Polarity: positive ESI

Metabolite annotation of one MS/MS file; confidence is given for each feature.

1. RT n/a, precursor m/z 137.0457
(64.9018) 1; (69.9376) 4; (94.0398) 4 = C4H4N3+ loss of HNCO; (110.0349) 7 = C4H4N3O+ loss of HCN; (119.0355) 5 = C5H3N4+ loss of H2O
(137.0456) 100 = precursor
-> Likely formula C5H4N4O ([M+H]+, ion C5H5N4O+).
Structure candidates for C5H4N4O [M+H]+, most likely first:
  Hypoxanthine, Oc1ncnc2nc[nH]c12, p=34%
  Allopurinol, Oc1ncnc2n[nH]cc12, p=11%
  3-hydroxyimidazo[4,5-b]pyrazine, On1cnc2nccnc21, p=3%
  something else, p=52%

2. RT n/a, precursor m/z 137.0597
(67.0543) 4 = C5H7+ loss of C3H2O2; (69.9480) 6; (79.0542) 12 = C6H7+ loss of C2H2O2; (81.0701) 46 = C6H9+ loss of C2O2; (91.0544) 10 = C7H7+ loss of CH2O2
(93.0700) 4; (95.0490) 4; (109.0650) 100 = C7H9O+ loss of CO; (114.9710) 8; (137.0598) 17 = precursor
-> The ion is C8H9O2+.

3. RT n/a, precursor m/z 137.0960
(55.9348) 9; (67.0545) 94 = C5H7+ loss of C4H6O; (78.9498) 6; (79.0543) 14 = C6H7+ loss of C3H6O; (81.0699) 58 = C6H9+ loss of C3H4O
(91.0544) 16 = C7H7+ loss of C2H6O; (93.0703) 31 = C7H9+ loss of C2H4O; (95.0495) 8 = C6H7O+ loss of C3H6; (95.0857) 45 = C7H11+ loss of C2H2O; (109.0648) 55 = C7H9O+ loss of C2H4
(109.1013) 44 = C8H13+ loss of CO; (114.9712) 52; (119.0856) 6 = C9H11+ loss of H2O; (122.0732) 5; (122.1550) 4
(128.9503) 5; (137.0959) 100 = precursor
-> The ion is C9H13O+.

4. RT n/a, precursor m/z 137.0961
(55.9347) 11; (56.0677) 10; (65.0137) 10; (67.0543) 40 = C5H7+ loss of C4H6O; (74.1071) 10
(79.0545) 11 = C6H7+ loss of C3H6O; (81.0699) 51 = C6H9+ loss of C3H4O; (91.0542) 44 = C7H7+ loss of C2H6O; (93.0700) 43 = C7H9+ loss of C2H4O; (95.0493) 11 = C6H7O+ loss of C3H6
(95.0854) 49 = C7H11+ loss of C2H2O; (109.0648) 47 = C7H9O+ loss of C2H4; (109.1014) 18 = C8H13+ loss of CO; (119.0855) 21 = C9H11+ loss of H2O; (137.0963) 100 = precursor
-> The ion is C9H13O+.

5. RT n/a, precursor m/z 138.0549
(69.9356) 2; (70.0360) 1; (92.0496) 4 = C6H6N+ loss of CH2O2; (94.0654) 9 = C6H8N+ loss of CO2; (96.0441) 1 = C5H6NO+ loss of C2H2O
(98.9843) 1; (110.0604) 6 = C6H8NO+ loss of CO; (121.0284) 1 = C7H5O2+ loss of NH3; (138.0553) 100 = precursor
-> The ion is C7H8NO2+. Class: Pyridines and derivatives.

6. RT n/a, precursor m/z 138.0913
(67.0543) 2 = C5H7+ loss of C3H5NO; (79.0543) 1 = C6H7+ loss of C2H5NO; (82.0655) 1 = C5H8N+ loss of C3H4O; (91.0542) 1 = C7H7+ loss of CH5NO; (93.0700) 7 = C7H9+ loss of CH3NO
(95.0491) 1 = C6H7O+ loss of C2H5N; (95.0732) 9; (97.0643) 2 = C6H9O+ loss of C2H3N; (110.0966) 18 = C7H12N+ loss of CO; (121.0648) 1
(121.0886) 3 = C8H11N+•; (123.0678) 1; (138.0915) 100 = precursor
-> The ion is C8H12NO+.

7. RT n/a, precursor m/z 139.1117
(55.0546) 37 = C4H7+ loss of C5H8O; (67.0543) 15 = C5H7+ loss of C4H8O; (69.0700) 100 = C5H9+ loss of C4H6O; (74.0965) 12; (79.0542) 39 = C6H7+ loss of C3H8O
(80.9449) 31; (81.0699) 72 = C6H9+ loss of C3H6O; (83.0492) 38 = C5H7O+ loss of C4H8; (93.0698) 70 = C7H9+ loss of C2H6O; (95.0850) 92 = C7H11+ loss of C2H4O
(97.0647) 27 = C6H9O+ loss of C3H6; (98.9842) 25; (111.9684) 13; (116.9654) 86; (116.9722) 43
(121.0285) 44; (121.1013) 60 = C9H13+ loss of H2O; (139.1123) 97 = precursor
-> The ion is C9H15O+.
Structure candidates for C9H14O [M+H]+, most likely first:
  Trans,cis-2,6-Nonadienal, CCC=CCCC=CC=O, p=16%
  something else, p=84%

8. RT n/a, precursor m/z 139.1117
(56.9652) 8; (67.0546) 25 = C5H7+ loss of C4H8O; (69.0700) 13 = C5H9+ loss of C4H6O; (74.0967) 7; (80.9452) 26
(81.0700) 18 = C6H9+ loss of C3H6O; (93.0700) 24 = C7H9+ loss of C2H6O; (95.0856) 100 = C7H11+ loss of C2H4O; (97.0647) 10 = C6H9O+ loss of C3H6; (98.9554) 10
(98.9841) 24; (115.9634) 7; (116.9654) 66; (116.9722) 27; (121.0285) 28
(121.1012) 18 = C9H13+ loss of H2O; (131.8455) 6; (139.1119) 91 = precursor
-> The ion is C9H15O+.

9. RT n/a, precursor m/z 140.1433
(58.0653) 100 = C3H8N+ loss of C6H10; (80.9448) 11; (116.9654) 20; (140.1431) 8 = precursor
-> The ion is C9H18N+.
Structure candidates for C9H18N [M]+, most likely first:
  1,1,4-trimethyl-2,3,6,7-tetrahydroazepin-1-ium, CC1=CCC[N+](C)(C)CC1, p=5%
  1,1,3,5-tetramethyl-3,6-dihydro-2H-pyridin-1-ium, CC1=CC(C)C[N+](C)(C)C1, p=4%
  CCC1=CCC[N+](C)(C)C1 (in silico), p=3%
  something else, p=88%

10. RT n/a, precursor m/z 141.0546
(56.9426) 33; (67.0545) 44 = C5H7+ loss of C2H2O3; (71.0494) 68 = C4H7O+ loss of C3H2O2; (72.9372) 12; (81.0335) 11 = C5H5O+ loss of C2H4O2
(95.0494) 55 = C6H7O+ loss of CH2O2; (97.9686) 9; (113.0599) 100 = C6H9O2+ loss of CO; (113.9643) 86; (131.9746) 21
(141.0548) 30 = precursor
-> The ion is C7H9O3+.

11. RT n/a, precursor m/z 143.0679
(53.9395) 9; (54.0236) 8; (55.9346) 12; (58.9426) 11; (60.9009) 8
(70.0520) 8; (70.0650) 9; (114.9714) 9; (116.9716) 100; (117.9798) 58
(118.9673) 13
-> No confident match or formula.

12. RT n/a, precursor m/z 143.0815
(58.9427) 3; (70.0288) 9 = C3H4NO+ loss of C3H7NO; (115.0501) 47 = C4H7N2O2+ loss of C2H4; (116.9718) 26; (117.9795) 15
(143.0813) 100 = precursor
-> Likely formula C6H10N2O2 ([M+H]+, ion C6H11N2O2+).
Structure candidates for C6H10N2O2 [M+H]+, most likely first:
  4-ethoxy-3-methyl-2H-1,2,6-oxadiazine, CCOC1=C(C)NON=C1, p=11%
  ethyl (E)-3-(methyldiazenyl)prop-2-enoate, CCOC(=O)C=CN=NC, p=4%
  something else, p=85%

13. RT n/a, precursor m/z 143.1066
(55.0543) 4 = C4H7+ loss of C4H8O2; (55.9347) 7; (57.0700) 10 = C4H9+ loss of C4H6O2; (58.9429) 9; (70.0824) 41
(71.0491) 100 = C4H7O+ loss of C4H8O; (73.0646) 13 = C4H9O+ loss of C4H6O; (75.0260) 12; (83.0854) 8 = C6H11+ loss of C2H4O2; (85.0647) 38 = C5H9O+ loss of C3H6O
(93.0364) 12; (97.1009) 12 = C7H13+ loss of CH2O2; (107.0854) 24 = C8H11+ loss of 2 H2O; (111.0328) 7; (116.9715) 62
(117.9796) 32; (125.0958) 18 = C8H13O+ loss of H2O; (126.0913) 30
-> The ion is C8H15O2+.

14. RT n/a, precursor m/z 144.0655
(84.0443) 100 = C4H6NO+ loss of C2H4O2; (116.0704) 3; (116.9718) 7; (117.9797) 5; (144.0653) 12 = precursor
-> The ion is C6H10NO3+. Class: Carboxylic acids and derivatives.
Structure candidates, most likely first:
  Methyl L-pyroglutamate, COC(=O)C1CCC(O)=N1 as [M+H]+, p=37%
  Glutamic acid gamma methyl ester, COC(=O)CCC(N)C(=O)O as [M+H-H2O]+, p=5%
  methyl glutamate, COC(=O)C(N)CCC(=O)O as [M+H-H2O]+, p=4%
  something else, p=54%

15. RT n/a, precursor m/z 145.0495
(57.0339) 4 = C3H5O+ loss of C3H4O3; (61.0288) 20 = C2H5O2+ loss of C4H4O2; (69.0338) 31 = C4H5O+ loss of C2H4O3; (81.0337) 7 = C5H5O+ loss of CH2O2 + H2O; (85.0287) 100 = C4H5O2+ loss of C2H4O2
(97.0287) 25 = C5H5O2+ loss of CH4O2; (109.0291) 10 = C6H5O2+ loss of 2 H2O; (127.0392) 5 = C6H7O3+ loss of H2O; (145.0498) 4 = precursor
-> The ion is C6H9O4+.

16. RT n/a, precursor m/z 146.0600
(55.9348) 37; (72.9374) 12; (74.9528) 9; (90.9476) 19; (91.0541) 14 = C7H7+ loss of C2HNO
(118.0651) 100 = C8H8N+ loss of CO; (118.9430) 8; (123.9642) 6; (136.9531) 9; (146.0598) 20 = precursor
-> The ion is C9H8NO+.

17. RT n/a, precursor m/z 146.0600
(55.9348) 11; (90.9477) 4; (91.0543) 8 = C7H7+ loss of C2HNO; (118.0652) 100 = C8H8N+ loss of CO; (146.0602) 52 = precursor
-> The ion is C9H8NO+.

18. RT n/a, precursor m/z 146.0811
(55.9347) 9; (72.9369) 4; (84.0441) 5 = C4H6NO+ loss of C2H6O2; (90.9476) 6; (100.0757) 100 = C5H10NO+ loss of CH2O2
(118.9672) 6; (119.9750) 3; (146.0810) 37 = precursor
-> Likely formula C6H11NO3 ([M+H]+, ion C6H12NO3+).
Structure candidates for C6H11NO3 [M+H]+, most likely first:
  N-butyrylglycine, CCCC(=O)NCC(=O)O, p=44%
  O=C(O)C1CCC(O)CN1, p=7%
  N-(2-Carboxymethyl)-morpholine, O=C(O)CN1CCOCC1, p=4%
  something else, p=45%

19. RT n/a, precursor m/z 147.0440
(69.9400) 5; (91.0541) 63 = C7H7+ loss of C2O2; (103.0540) 6 = C8H7+ loss of CO2; (119.0490) 100 = C8H7O+ loss of CO; (147.0434) 6 = precursor
-> The ion is C9H7O2+.

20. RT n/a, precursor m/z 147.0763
(84.0444) 100 = C4H6NO+ loss of CH5NO2; (102.0547) 10 = C4H8NO2+ loss of CH3NO; (130.0497) 55 = C5H8NO3+ loss of NH3
-> C5H10N2O3, seen as [M+H]+; assigned to Glutamine, NC(=O)CCC(N)C(=O)O. Class: Carboxylic acids and derivatives.
Structure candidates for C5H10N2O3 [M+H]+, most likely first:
  Glutamine, NC(=O)CCC(N)C(=O)O, p=91%
  something else, p=9%

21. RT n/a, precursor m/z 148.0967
(65.0389) 3; (74.0237) 11 = C2H4NO2+ loss of C4H10O; (84.0445) 4; (100.0759) 100 = C5H10NO+ loss of CH4O2; (121.0288) 17
(121.0400) 6; (130.0866) 4; (131.0945) 10; (148.0971) 84 = precursor
-> The ion is C6H14NO3+.

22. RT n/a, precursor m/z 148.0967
(56.0498) 16 = C3H6N+ loss of C3H8O3; (58.0654) 19 = C3H8N+ loss of C3H6O3; (65.0388) 100 = C5H5+ loss of CH9NO3; (69.9429) 3; (74.0237) 14 = C2H4NO2+ loss of C4H10O
(74.0601) 9 = C3H8NO+ loss of C3H6O2; (78.9498) 4; (79.9489) 4; (84.0448) 7 = C4H6NO+ loss of C2H8O2; (93.0336) 13
(102.0551) 15 = C4H8NO2+ loss of C2H6O; (102.0914) 17 = C5H12NO+ loss of CH2O2; (105.0335) 5; (111.0440) 5; (114.9714) 7
(115.9709) 3; (121.0285) 45; (121.0399) 31
-> The ion is C6H14NO3+. Class: Carboxylic acids and derivatives.

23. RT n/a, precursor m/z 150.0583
(56.0497) 51 = C3H6N+ loss of C2H6O2S; (61.0108) 20 = C2H5S+ loss of C3H7NO2; (69.9353) 5; (74.0600) 4 = C3H8NO+ loss of C2H4OS; (80.9451) 3
(87.0262) 6 = C4H7S+ loss of CH5NO2; (102.0548) 21 = C4H8NO2+ loss of CH4S; (104.0527) 100 = C4H10NS+ loss of CH2O2; (116.9660) 7; (133.0316) 65 = C5H9O2S+ loss of NH3
(139.9820) 7; (150.0582) 13 = precursor
-> Level 2: Methionine | C5H11NO2S | [M+H]+ | CSCCC(N)C(=O)O. Class: Carboxylic acids and derivatives.

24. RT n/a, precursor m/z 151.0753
(79.0540) 9 = C6H7+ loss of C3H4O2; (81.0700) 10 = C6H9+ loss of C3H2O2; (81.9448) 9; (91.0542) 13 = C7H7+ loss of C2H4O2; (93.0699) 6 = C7H9+ loss of C2H2O2
(95.0856) 12 = C7H11+ loss of C2O2; (105.0697) 19 = C8H9+ loss of CH2O2; (107.0856) 100 = C8H11+ loss of CO2; (107.9598) 8; (109.0645) 12 = C7H9O+ loss of C2H2O
(109.1011) 7; (116.9658) 7; (117.9660) 15; (119.0601) 6; (128.0191) 6
(133.0643) 7 = C9H9O+ loss of H2O; (140.9824) 12; (151.0753) 15 = precursor
-> Likely formula C9H10O2 ([M+H]+, ion C9H11O2+). Class: Benzene and substituted derivatives.
Structure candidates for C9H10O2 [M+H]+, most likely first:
  3,4-Dimethylbenzoic acid, Cc1ccc(C(=O)O)cc1C, p=21%
  Hydrocinnamic acid, O=C(O)CCc1ccccc1, p=9%
  3,5-dimethylbenzoic acid, Cc1cc(C)cc(C(=O)O)c1, p=8%
  2,3-dimethylbenzoic acid, Cc1cccc(C(=O)O)c1C, p=7%
  2,4-dimethylbenzoic acid, Cc1ccc(C(=O)O)c(C)c1, p=5%
  something else, p=50%

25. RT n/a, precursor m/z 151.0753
(55.0181) 4 = C3H3O+ loss of C6H8O; (65.0388) 4; (67.0545) 27 = C5H7+ loss of C4H4O2; (79.0543) 12 = C6H7+ loss of C3H4O2; (81.0699) 14 = C6H9+ loss of C3H2O2
(91.0541) 6 = C7H7+ loss of C2H4O2; (93.0701) 11 = C7H9+ loss of C2H2O2; (95.0490) 10 = C6H7O+ loss of C3H4O; (95.0857) 50 = C7H11+ loss of C2O2; (105.0698) 22 = C8H9+ loss of CH2O2
(107.0854) 15 = C8H11+ loss of CO2; (109.0523) 15; (109.0649) 11 = C7H9O+ loss of C2H2O; (123.0803) 100 = C8H11O+ loss of CO; (133.0648) 12 = C9H9O+ loss of H2O
(133.1010) 4; (141.0908) 21; (151.0753) 31 = precursor
-> The ion is C9H11O2+.

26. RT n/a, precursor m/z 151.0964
(81.9449) 7; (82.9416) 4; (89.0595) 100 = C4H9O2+ loss of C2H6O2; (107.0855) 4; (107.9595) 13
(116.9660) 10; (117.9658) 11; (128.0188) 5; (140.9822) 6; (151.0946) 8
-> Likely formula C6H14O4 ([M+H]+, ion C6H15O4+). Class: Organooxygen compounds.
Structure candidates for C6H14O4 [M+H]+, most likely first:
  Triethylene glycol, OCCOCCOCCO, p=32%
  something else, p=68%

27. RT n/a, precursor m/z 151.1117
(65.9393) 13; (79.0542) 18 = C6H7+ loss of C4H8O; (81.0335) 29 = C5H5O+ loss of C5H10; (81.0697) 29 = C6H9+ loss of C4H6O; (81.9449) 21
(91.0542) 27 = C7H7+ loss of C3H8O; (93.0700) 50 = C7H9+ loss of C3H6O; (95.0490) 56 = C6H7O+ loss of C4H8; (95.0854) 14 = C7H11+ loss of C3H4O; (105.0447) 14
(105.0701) 25 = C8H9+ loss of C2H6O; (107.0855) 28 = C8H11+ loss of C2H4O; (109.0648) 16 = C7H9O+ loss of C3H6; (109.1012) 17 = C8H13+ loss of C2H2O; (117.9659) 32
(123.0807) 22 = C8H11O+ loss of C2H4; (133.1014) 34 = C10H13+ loss of H2O; (151.1119) 100 = precursor
-> The ion is C10H15O+.

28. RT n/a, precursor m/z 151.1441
(76.0758) 100 = C3H10NO+ loss of C3H9NO; (81.0699) 3; (95.0856) 3; (128.0194) 3
-> The ion is C6H19N2O2+. Class: Organonitrogen compounds.

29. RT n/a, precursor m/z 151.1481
(57.0701) 13 = C4H9+ loss of C7H10; (67.0544) 36 = C5H7+ loss of C6H12; (81.0336) 42; (81.0700) 59 = C6H9+ loss of C5H10; (91.0544) 10
(93.0699) 16 = C7H9+ loss of C4H10; (95.0492) 37; (95.0856) 100 = C7H11+ loss of C4H8; (105.0700) 15; (107.0854) 15 = C8H11+ loss of C3H8
(107.9598) 9; (109.0646) 17; (109.1013) 56 = C8H13+ loss of C3H6; (117.9660) 20; (123.0804) 13
(128.0194) 10; (133.1013) 10; (151.1482) 18 = precursor
-> The ion is C11H19+.
